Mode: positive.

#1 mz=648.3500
[110.0713, 100] C5H8N3+
[303.1449, 42] C15H19N4O3+
[648.3494, 35] C34H46N7O6+ (precursor)
[120.0809, 23] C8H10N+
[219.1493, 22] C13H19N2O+
[285.1345, 16]
[237.1348, 14] C11H17N4O2+
[247.1436, 12] C14H19N2O2+
[483.2679, 11]
[156.0768, 8] C6H10N3O2+
[209.1396, 8] C10H17N4O+
[402.2122, 6] C20H28N5O4+
[455.2765, 6] C24H35N6O3+
[164.1186, 6] C9H14N3+
ID: Likely formula C34H45N7O6 ([M+H]+, ion C34H46N7O6+). Elutes at 266 s.

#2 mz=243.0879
[243.0876, 100] C12H11N4O2+ (precursor)
[172.0869, 16] C10H10N3+
[216.0768, 15] C11H10N3O2+
[200.0817, 4] C11H10N3O+
[198.0659, 2] C11H8N3O+
[218.0925, 1]
[174.1026, 1]
[190.0973, 1]
ID: Level 2: lumichrome | C12H10N4O2 | [M+H]+ | Cc1cc2nc3nc(O)nc(O)c3nc2cc1C. Class: Pteridines and derivatives. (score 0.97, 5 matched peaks). Elutes at 268 s.

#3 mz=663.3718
[155.0815, 100] C7H11N2O2+
[127.0866, 77] C6H11N2O+
[237.1234, 58] C12H17N2O3+
[86.0965, 42] C5H12N+
[265.1183, 32] C13H17N2O4+
[369.2133, 29]
[183.1493, 28] C10H19N2O+
[136.0757, 23] C8H10NO+
[351.2029, 21]
[514.2656, 20] C26H36N5O6+
[268.1655, 20] C13H22N3O3+
[663.3781, 19] C32H51N6O9+ (precursor)
[240.1705, 17] C12H22N3O2+
[250.1553, 16] C13H20N3O2+
ID: Likely formula C32H50N6O9 ([M+H]+, ion C32H51N6O9+). Likely class: Polypeptides. Elutes at 275 s.

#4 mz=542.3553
[169.1335, 100] C9H17N2O+
[187.1441, 83] C9H19N2O2+
[197.1284, 78] C10H17N2O2+
[298.1763, 63] C14H24N3O4+
[215.1393, 43] C10H19N2O3+
[542.3575, 42] C26H48N5O7+ (precursor)
[280.1655, 36] C14H22N3O3+
[86.0965, 30] C5H12N+
[183.1491, 23] C10H19N2O+
[393.2505, 21] C20H33N4O4+
[411.2608, 20] C20H35N4O5+
[211.1445, 15] C11H19N2O2+
[201.1234, 11] C9H17N2O3+
[254.1499, 10] C12H20N3O3+
ID: Likely formula C26H47N5O7 ([M+H]+, ion C26H48N5O7+). Elutes at 268 s.

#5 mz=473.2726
[86.0965, 100] C5H12N+
[183.1492, 78] C10H19N2O+
[263.1393, 63] C14H19N2O3+
[211.1442, 62] C11H19N2O2+
[360.1920, 58] C19H26N3O4+
[473.2738, 20] C25H37N4O5+ (precursor)
[120.0807, 20] C8H10N+
[228.1345, 19] C10H18N3O3+
[87.0999, 14]
[314.2262, 14]
[126.0550, 12] C6H8NO2+
[171.1126, 12] C8H15N2O2+
[229.1367, 11]
[98.0601, 11] C5H8NO+
ID: Likely formula C25H36N4O5 ([M+H]+, ion C25H37N4O5+). Likely class: Polypeptides. Elutes at 269 s.
Candidates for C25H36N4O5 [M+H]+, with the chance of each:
  CC(C)CC(N)C(=O)N1CCCC1C(=O)N1CCCC1C(=O)NC(Cc1ccccc1)C(=O)O (in silico), p=9%
  CCC(C)C(N)C(=O)N1CCCC1C(=O)N1CCCC1C(=O)NC(Cc1ccccc1)C(=O)O (in silico), p=4%
  other, p=87%

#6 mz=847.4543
[506.2604, 100]
[169.1335, 92] C9H17N2O+
[310.1397, 78]
[197.1285, 69] C10H17N2O2+
[147.0763, 57] C5H11N2O3+
[201.1233, 52] C9H17N2O3+
[229.1180, 36] C10H17N2O4+
[136.0759, 30] C8H10NO+
[86.0965, 29] C5H12N+
[360.1920, 29]
[130.0499, 16] C5H8NO3+
[342.2025, 16]
[293.1121, 11]
[310.2128, 11] C16H28N3O3+
ID: Likely formula C40H62N8O12 ([M+H]+, ion C40H63N8O12+). Likely class: Polypeptides. Elutes at 274 s.

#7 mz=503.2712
[86.0965, 100] C5H12N+
[102.0550, 80] C4H8NO2+
[241.0819, 70] C10H13N2O5+
[130.0499, 48] C5H8NO3+
[259.0921, 24] C10H15N2O6+
[112.0393, 24] C5H6NO2+
[199.0710, 19] C8H11N2O4+
[84.0445, 17] C4H6NO+
[245.1857, 16] C12H25N2O3+
[372.1759, 10] C16H26N3O7+
[132.1020, 10] C6H14NO2+
[344.1826, 8] C15H26N3O6+
[215.1387, 7] C10H19N2O3+
[197.1289, 5] C10H17N2O2+
ID: Likely formula C22H38N4O9 ([M+H]+, ion C22H39N4O9+). Likely class: Carboxylic acids and derivatives. Elutes at 275 s.

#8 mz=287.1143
[175.0866, 100] C10H11N2O+
[230.0925, 69] C12H12N3O2+
[273.0982, 25] C13H13N4O3+
[186.1025, 14] C11H12N3+
[255.0877, 12] C13H11N4O2+
[157.0759, 10] C10H9N2+
[257.1036, 7] C13H13N4O2+
[184.0872, 5] C11H10N3+
[202.0969, 4]
[287.1136, 3] C14H15N4O3+ (precursor)
ID: Likely formula C14H14N4O3 ([M+H]+, ion C14H15N4O3+). Likely class: Pteridines and derivatives. Elutes at 267 s.
Candidates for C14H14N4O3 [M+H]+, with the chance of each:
  10-(methoxymethyl)-7,8-dimethylbenzo[g]pteridine-2,4-dione, COCn1c2nc(=O)[nH]c(=O)c-2nc2cc(C)c(C)cc21, p=32%
  10-(2-hydroxyethyl)-7,8-dimethylbenzo[g]pteridine-2,4-dione, Cc1cc2nc3c(=O)[nH]c(=O)nc-3n(CCO)c2cc1C, p=8%
  COCn1c(=O)nc(O)c2nc3cc(C)c(C)cc3nc21 (in silico), p=4%
  Cc1cc2c(cc1C)[n+]([O-])c1c(=O)n(C)c(=O)nc-1n2C, p=3%
  other, p=53%

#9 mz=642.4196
[242.1500, 100] C11H20N3O3+
[171.1129, 87] C8H15N2O2+
[341.2182, 80]
[86.0965, 76] C5H12N+
[454.3034, 65] C22H40N5O5+
[313.2235, 62] C15H29N4O3+
[228.1343, 42] C10H18N3O3+
[426.3077, 32]
[227.1753, 28] C12H23N2O2+
[197.1288, 26] C10H17N2O2+
[355.2344, 24]
[409.2793, 23]
[199.1806, 22] C11H23N2O+
[567.3876, 20] C28H51N6O6+
ID: Likely formula C30H55N7O8 ([M+H]+, ion C30H56N7O8+). Likely class: Polypeptides. Elutes at 272 s.

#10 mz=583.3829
[183.1493, 100] C10H19N2O+
[268.1657, 75] C13H22N3O3+
[211.1442, 71] C11H19N2O2+
[353.2548, 63]
[381.2500, 58] C19H33N4O4+
[155.0815, 54] C7H11N2O2+
[86.0966, 50] C5H12N+
[466.3390, 38] C24H44N5O4+
[494.3335, 37] C25H44N5O5+
[583.3823, 24] C28H51N6O7+ (precursor)
[240.1704, 24] C12H22N3O2+
[127.0866, 23] C6H11N2O+
[413.2750, 19] C20H37N4O5+
[239.1758, 17] C13H23N2O2+
ID: Likely formula C28H50N6O7 ([M+H]+, ion C28H51N6O7+). Likely class: Polypeptides. Elutes at 269 s.

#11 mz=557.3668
[185.1284, 100] C9H17N2O2+
[256.1656, 82] C12H22N3O3+
[157.1335, 72] C8H17N2O+
[86.0965, 55] C5H12N+
[327.2027, 21] C15H27N4O4+
[189.1232, 17] C8H17N2O3+
[341.2549, 15] C17H33N4O3+
[369.2493, 15] C18H33N4O4+
[136.0755, 10] C8H10NO+
[211.1443, 9] C11H19N2O2+
[440.2863, 8] C21H38N5O5+
[118.0862, 5] C5H12NO2+
[302.2069, 4] C14H28N3O4+
[412.2916, 4]
ID: Likely formula C26H48N6O7 ([M+H]+, ion C26H49N6O7+). Likely class: Polypeptides. Elutes at 264 s.

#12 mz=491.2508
[120.0808, 100] C8H10N+
[185.0920, 58] C8H13N2O3+
[86.0965, 55] C5H12N+
[213.0869, 47] C9H13N2O4+
[196.0605, 22] C9H10NO4+
[279.1701, 22] C15H23N2O3+
[360.1549, 18] C18H22N3O5+
[326.1716, 12] C15H24N3O5+
[491.2512, 10] C24H35N4O7+ (precursor)
[167.0815, 9] C8H11N2O2+
[125.0707, 9] C6H9N2O+
[217.1340, 8] C13H17N2O+
[171.0761, 7] C7H11N2O3+
[376.2239, 5] C20H30N3O4+
ID: Likely formula C24H34N4O7 ([M+H]+, ion C24H35N4O7+). Elutes at 264 s.

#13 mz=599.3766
[155.0815, 100] C7H11N2O2+
[127.0866, 69] C6H11N2O+
[187.1441, 54] C9H19N2O2+
[450.2718, 44] C22H36N5O5+
[337.1872, 35]
[169.1335, 35] C9H17N2O+
[215.1392, 31] C10H19N2O3+
[355.1976, 28] C16H27N4O5+
[254.1497, 25] C12H20N3O3+
[468.2820, 24] C22H38N5O6+
[280.1657, 22] C14H22N3O3+
[226.1551, 22] C11H20N3O2+
[86.0966, 20] C5H12N+
[440.2863, 17] C21H38N5O5+
ID: Likely formula C28H50N6O8 ([M+H]+, ion C28H51N6O8+). Likely class: Polypeptides. Elutes at 272 s.

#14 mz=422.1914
[120.0807, 100] C8H10N+
[166.0863, 97] C9H12NO2+
[114.0913, 96] C6H12NO+
[281.1131, 77] C13H17N2O5+
[142.0863, 62] C7H12NO2+
[235.1080, 40] C12H15N2O3+
[246.0762, 30] C13H12NO4+
[88.0393, 27] C3H6NO2+
[200.0704, 22] C12H10NO2+
[175.0865, 22] C10H11N2O+
[263.1022, 22] C13H15N2O4+
[221.0918, 14] C11H13N2O3+
[245.0921, 9] C13H13N2O3+
[159.0912, 8] C10H11N2+
ID: Likely formula C20H27N3O7 ([M+H]+, ion C20H28N3O7+). Elutes at 277 s.

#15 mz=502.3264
[86.0965, 100] C5H12N+
[173.1286, 30] C8H17N2O2+
[240.1342, 29] C11H18N3O3+
[258.1449, 25] C11H20N3O4+
[171.1127, 23] C8H15N2O2+
[201.1234, 21] C9H17N2O3+
[343.2343, 13] C16H31N4O4+
[229.1549, 13] C11H21N2O3+
[325.2241, 12] C16H29N4O3+
[371.2286, 12] C17H31N4O5+
[245.1862, 11] C12H25N2O3+
[353.2188, 11] C17H29N4O4+
[143.1180, 9] C7H15N2O+
[212.1390, 6] C10H18N3O2+
ID: Likely formula C23H43N5O7 ([M+H]+, ion C23H44N5O7+). Elutes at 263 s.

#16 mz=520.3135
[520.3116, 100] C26H42N5O6+ (precursor)
[86.0965, 74] C5H12N+
[233.1648, 37] C14H21N2O+
[120.0808, 34] C8H10N+
[199.1808, 21] C11H23N2O+
[143.1181, 21] C7H15N2O+
[318.1808, 20] C17H24N3O3+
[166.0863, 18] C9H12NO2+
[261.1585, 15]
[171.1129, 14] C8H15N2O2+
[407.2291, 14] C20H31N4O5+
[423.2576, 13]
[284.1960, 12] C14H26N3O3+
[310.1745, 10]
ID: The ion is C26H42N5O6+. Another ion of the same compound would help confirm this. Elutes at 266 s.

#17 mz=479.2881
[136.0757, 100] C8H10NO+
[295.1652, 30] C15H23N2O4+
[86.0965, 21] C5H12N+
[157.1338, 18] C8H17N2O+
[185.1287, 11] C9H17N2O2+
[120.0806, 7] C8H10N+
[249.1601, 4]
ID: Likely formula C24H38N4O6 ([M+H]+, ion C24H39N4O6+). Likely class: Polypeptides. Elutes at 270 s.

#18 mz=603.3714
[86.0965, 100] C5H12N+
[341.1822, 35]
[171.1129, 30] C8H15N2O2+
[187.1441, 30] C9H19N2O2+
[454.2658, 22] C21H36N5O6+
[359.1927, 21] C15H27N4O6+
[228.0979, 21] C9H14N3O4+
[323.1717, 21]
[472.2765, 21] C21H38N5O7+
[171.0764, 21] C7H11N2O3+
[603.3727, 20] C27H51N6O9+ (precursor)
[215.1392, 19] C10H19N2O3+
[444.2818, 19] C20H38N5O6+
[240.1343, 19] C11H18N3O3+
ID: Likely formula C27H50N6O9 ([M+H]+, ion C27H51N6O9+). Likely class: Carboxylic acids and derivatives. Elutes at 264 s.

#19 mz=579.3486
[579.3477, 100] C26H48N6NaO7+ (precursor)
[480.2792, 49] C21H39N5NaO6+
[409.2424, 19]
[363.2363, 15]
[296.1586, 14] C12H23N3NaO4+
[120.0805, 8] C8H10N+
[86.0965, 6] C5H12N+
[434.2716, 3]
[110.0711, 3] C5H8N3+
[250.1509, 2] C8H20N5O4+
[156.0774, 2] C6H10N3O2+
[91.8664, 2]
[129.1031, 2] C6H13N2O+
[480.3490, 2]
ID: Likely formula C26H48N6O7 ([M+Na]+, ion C26H48N6NaO7+). Elutes at 264 s.

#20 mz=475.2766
[86.0965, 100] C5H12N+
[213.0868, 32] C9H13N2O4+
[280.1654, 22] C14H22N3O3+
[195.0764, 17] C9H11N2O3+
[187.1444, 15] C9H19N2O2+
[326.1706, 13] C15H24N3O5+
[153.0653, 10] C7H9N2O2+
[231.0969, 9] C9H15N2O5+
[308.1592, 9]
[245.1858, 7] C12H25N2O3+
[298.1760, 6] C14H24N3O4+
[316.1877, 6] C14H26N3O5+
[238.1553, 6] C12H20N3O2+
[344.1819, 5] C15H26N3O6+
ID: Likely formula C21H38N4O8 ([M+H]+, ion C21H39N4O8+). Likely class: Polypeptides. Elutes at 271 s.

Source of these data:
Source: Escherichia coli
Instrument: Q Exactive
Preparation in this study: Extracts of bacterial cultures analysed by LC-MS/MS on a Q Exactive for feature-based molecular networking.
This injection: strain: Nissle
Title: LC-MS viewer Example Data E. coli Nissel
Tags: LC-MS viewer, Feature-based Molecular Networking, Metabolomics, Test Data, KO Mutant, E. coli Nissel
